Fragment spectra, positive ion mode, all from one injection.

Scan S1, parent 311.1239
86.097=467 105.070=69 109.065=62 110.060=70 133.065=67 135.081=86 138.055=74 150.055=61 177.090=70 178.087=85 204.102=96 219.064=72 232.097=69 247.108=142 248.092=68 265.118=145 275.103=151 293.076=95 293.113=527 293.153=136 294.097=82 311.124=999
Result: Likely formula C14H18N2O6 ([M+H]+, ion C14H19N2O6+). tR 1.0 min.
Assigned peaks: 86.097 C5H12N+; 105.070 C8H9+; 109.065 C7H9O+; 110.060 C6H8NO+; 133.065 C9H9O+; 135.081 C9H11O+; 138.055 C7H8NO2+; 150.055 C8H8NO2+; 178.087 C10H12NO2+; 204.102 C12H14NO2+; 232.097 C13H14NO3+ (CH5NO3 lost); 247.108 C13H15N2O3+ (CH2O2 + H2O lost); 248.092 C13H14NO4+ (CH5NO2 lost); 265.118 C13H17N2O4+ (CH2O2 lost); 275.103 C14H15N2O4+ (2 H2O lost); 293.113 C14H17N2O5+ (H2O lost); 294.097 C14H16NO6+ (NH3 lost); 311.124 C14H19N2O6+ (precursor)

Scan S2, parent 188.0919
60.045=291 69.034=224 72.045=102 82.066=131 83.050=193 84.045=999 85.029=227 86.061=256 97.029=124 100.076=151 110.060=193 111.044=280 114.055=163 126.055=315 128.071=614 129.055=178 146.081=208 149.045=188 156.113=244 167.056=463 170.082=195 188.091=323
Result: Ion formula C8H14NO4+; adduct and structure open. Class: Organooxygen compounds. tR 1.0 min.
Assigned peaks: 60.045 C2H6NO+; 69.034 C4H5O+; 72.045 C3H6NO+; 82.066 C5H8N+; 83.050 C5H7O+; 84.045 C4H6NO+; 85.029 C4H5O2+; 86.061 C4H8NO+; 97.029 C5H5O2+ (C3H9NO2 lost); 100.076 C5H10NO+ (C3H4O3 lost); 110.060 C6H8NO+ (C2H6O3 lost); 111.044 C6H7O2+ (C2H7NO2 lost); 114.055 C5H8NO2+ (C3H6O2 lost); 126.055 C6H8NO2+ (C2H6O2 lost); 128.071 C6H10NO2+ (C2H4O2 lost); 129.055 C6H9O3+ (C2H5NO lost); 146.081 C6H12NO3+ (C2H2O lost); 170.082 C8H12NO3+ (H2O lost); 188.091 C8H14NO4+ (precursor)

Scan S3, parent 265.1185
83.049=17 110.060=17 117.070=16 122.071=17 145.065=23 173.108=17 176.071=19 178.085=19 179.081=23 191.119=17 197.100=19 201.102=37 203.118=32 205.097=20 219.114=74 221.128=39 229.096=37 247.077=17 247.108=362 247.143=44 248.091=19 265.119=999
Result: Ion formula C13H17N2O4+; adduct and structure open. tR 1.1 min.
Assigned peaks: 83.049 C5H7O+; 110.060 C6H8NO+; 117.070 C9H9+; 145.065 C10H9O+; 173.108 C11H13N2+ (C2H4O4 lost); 176.071 C10H10NO2+ (C3H7NO2 lost); 179.081 C9H11N2O2+ (C4H6O2 lost); 191.119 C11H15N2O+ (C2H2O3 lost); 201.102 C12H13N2O+ (CH2O2 + H2O lost); 203.118 C12H15N2O+ (CH2O3 lost); 205.097 C11H13N2O2+ (C2H4O2 lost); 219.114 C12H15N2O2+ (CH2O2 lost); 247.108 C13H15N2O3+ (H2O lost); 265.119 C13H17N2O4+ (precursor)

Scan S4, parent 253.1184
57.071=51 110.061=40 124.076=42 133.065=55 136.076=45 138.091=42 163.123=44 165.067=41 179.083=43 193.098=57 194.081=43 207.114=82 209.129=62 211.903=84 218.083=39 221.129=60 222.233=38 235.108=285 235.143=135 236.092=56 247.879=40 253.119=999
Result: Ion formula C12H17N2O4+; adduct and structure open. tR 1.1 min.
Assigned peaks: 57.071 C4H9+; 110.061 C6H8NO+; 124.076 C7H10NO+; 133.065 C9H9O+; 136.076 C8H10NO+; 138.091 C8H12NO+; 163.123 C10H15N2+ (C2H2O4 lost); 165.067 C8H9N2O2+ (C4H8O2 lost); 193.098 C10H13N2O2+ (C2H4O2 lost); 194.081 C10H12NO3+ (C2H5NO lost); 207.114 C11H15N2O2+ (CH2O2 lost); 209.129 C11H17N2O2+ (CO2 lost); 218.083 C12H12NO3+ (H2O + NH3 lost); 235.108 C12H15N2O3+ (H2O lost); 236.092 C12H14NO4+ (NH3 lost); 253.119 C12H17N2O4+ (precursor)

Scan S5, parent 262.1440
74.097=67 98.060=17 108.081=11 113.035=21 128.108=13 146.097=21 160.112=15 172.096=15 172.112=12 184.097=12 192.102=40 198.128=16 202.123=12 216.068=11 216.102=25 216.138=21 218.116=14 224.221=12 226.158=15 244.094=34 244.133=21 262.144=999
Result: Ion formula C15H20NO3+; adduct and structure open. tR 1.1 min.
Assigned peaks: 74.097 C4H12N+; 98.060 C5H8NO+; 108.081 C7H10N+; 128.108 C7H14NO+; 146.097 C10H12N+; 160.112 C11H14N+; 184.097 C9H14NO3+ (C6H6 lost); 192.102 C11H14NO2+ (C4H6O lost); 198.128 C14H16N+ (CH2O2 + H2O lost); 202.123 C13H16NO+ (C2H4O2 lost); 216.102 C13H14NO2+ (C2H6O lost); 244.133 C15H18NO2+ (H2O lost); 262.144 C15H20NO3+ (precursor)

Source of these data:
Source given for the study: environmental samples
MS platform: Q Exactive HF
Preparation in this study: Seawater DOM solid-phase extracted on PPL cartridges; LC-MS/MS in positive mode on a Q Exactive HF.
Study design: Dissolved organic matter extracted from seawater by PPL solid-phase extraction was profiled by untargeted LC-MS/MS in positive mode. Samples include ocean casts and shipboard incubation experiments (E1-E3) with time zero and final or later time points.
This injection: method: LC-MS/MS positive mode, Q Exactive HF; material: seawater dissolved organic matter; setting: ocean cast 12; extract: PPL solid-phase extraction
Project: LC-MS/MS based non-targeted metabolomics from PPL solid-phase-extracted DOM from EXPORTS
